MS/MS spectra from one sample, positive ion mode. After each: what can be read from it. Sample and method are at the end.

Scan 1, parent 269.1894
(269.1904 1.00) "C19H25O+ precursor"; (187.1121 0.38) "C13H15O+ (C6H10 lost)"; (81.0703 0.27) "C6H9+ (C13H16O lost)"; (213.1268 0.26) "C15H17O+ (C4H8 lost)"; (227.1437 0.25) "C16H19O+ (C3H6 lost)"; (69.0702 0.23) "C5H9+"; (109.1016 0.23) "C8H13+ (C11H12O lost)"; (95.0856 0.23) "C7H11+ (C12H14O lost)"; (251.1808 0.22); (185.1320 0.21) "C14H17+ (C5H8O lost)"; (107.0860 0.13) "C8H11+ (C11H14O lost)"; (199.1485 0.13) "C15H19+ (C4H6O lost)"; (83.0859 0.12) "C6H11+ (C13H14O lost)"; (133.1014 0.12) "C10H13+ (C9H12O lost)"
ID: Ion formula C19H25O+; adduct and structure open. (p = 1.00). It comes off at 436 s.

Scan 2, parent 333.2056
(333.2050 1.00) "C20H29O4+ precursor"; (287.2003 0.63) "C19H27O2+ (CH2O2 lost)"; (315.1956 0.46) "C20H27O3+ (H2O lost)"; (269.1891 0.31) "C19H25O+ (CH2O2 + H2O lost)"; (215.1425 0.17) "C15H19O+ (C5H10O3 lost)"; (269.1428 0.15); (199.1482 0.09) "C15H19+ (C5H10O4 lost)"; (213.1273 0.09) "C15H17O+ (C5H12O3 lost)"; (107.0852 0.07) "C8H11+"; (93.0698 0.07) "C7H9+"; (185.1324 0.07) "C14H17+ (C6H12O4 lost)"; (231.1368 0.07); (277.1428 0.06) "C16H21O4+ (C4H8 lost)"; (145.1012 0.06) "C11H13+ (C9H16O4 lost)"
ID: Ion formula C20H29O4+; adduct and structure open. (p = 1.00). It comes off at 437 s.

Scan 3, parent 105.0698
(105.0699 1.00) "C8H9+ precursor"; (79.0544 0.24) "C6H7+ (C2H2 lost)"; (103.0542 0.16); (53.0391 0.05) "C4H5+ (C4H4 lost)"; (95.0491 0.03); (65.0389 0.01) "C5H5+ (C3H4 lost)"; (58.0656 0.01)
ID: Ion formula C8H9+; adduct and structure open. (p = 1.00). It comes off at 438 s.

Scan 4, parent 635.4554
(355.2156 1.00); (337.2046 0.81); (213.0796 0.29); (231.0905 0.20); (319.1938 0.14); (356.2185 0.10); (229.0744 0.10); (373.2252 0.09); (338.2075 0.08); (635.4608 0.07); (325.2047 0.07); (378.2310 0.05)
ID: Not annotated. It comes off at 439 s.

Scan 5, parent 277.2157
(277.2157 1.00) "C18H29O2+ precursor"; (93.0698 0.62) "C7H9+ (C11H20O2 lost)"; (81.0700 0.35) "C6H9+ (C12H20O2 lost)"; (107.0855 0.34) "C8H11+ (C10H18O2 lost)"; (121.1010 0.32) "C9H13+ (C9H16O2 lost)"; (79.0544 0.32) "C6H7+ (C12H22O2 lost)"; (135.1167 0.30) "C10H15+ (C8H14O2 lost)"; (95.0855 0.28) "C7H11+ (C11H18O2 lost)"; (149.1324 0.25) "C11H17+ (C7H12O2 lost)"; (147.1170 0.22) "C11H15+ (C7H14O2 lost)"; (133.1011 0.20) "C10H13+ (C8H16O2 lost)"; (119.0854 0.19) "C9H11+ (C9H18O2 lost)"; (67.0546 0.19) "C5H7+"; (161.1325 0.18) "C12H17+ (C6H12O2 lost)"
ID: Ion formula C18H29O2+; adduct and structure open. (p = 1.00). It comes off at 439 s.

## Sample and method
Source given for the study: C57BL/6N
MS platform: Q Exactive
Preparation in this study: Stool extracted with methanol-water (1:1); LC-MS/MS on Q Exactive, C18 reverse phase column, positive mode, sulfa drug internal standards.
Material: rodent bedding
Method: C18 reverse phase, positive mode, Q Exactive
Extract: methanol-water (1:1)
Time: surgery
Latitude and longitude as deposited: 42.06 N, 87.67 W
Data set: ONR Primary - Stool
Tags: sleep, GNPS, ONR, Stool, Metabolomics
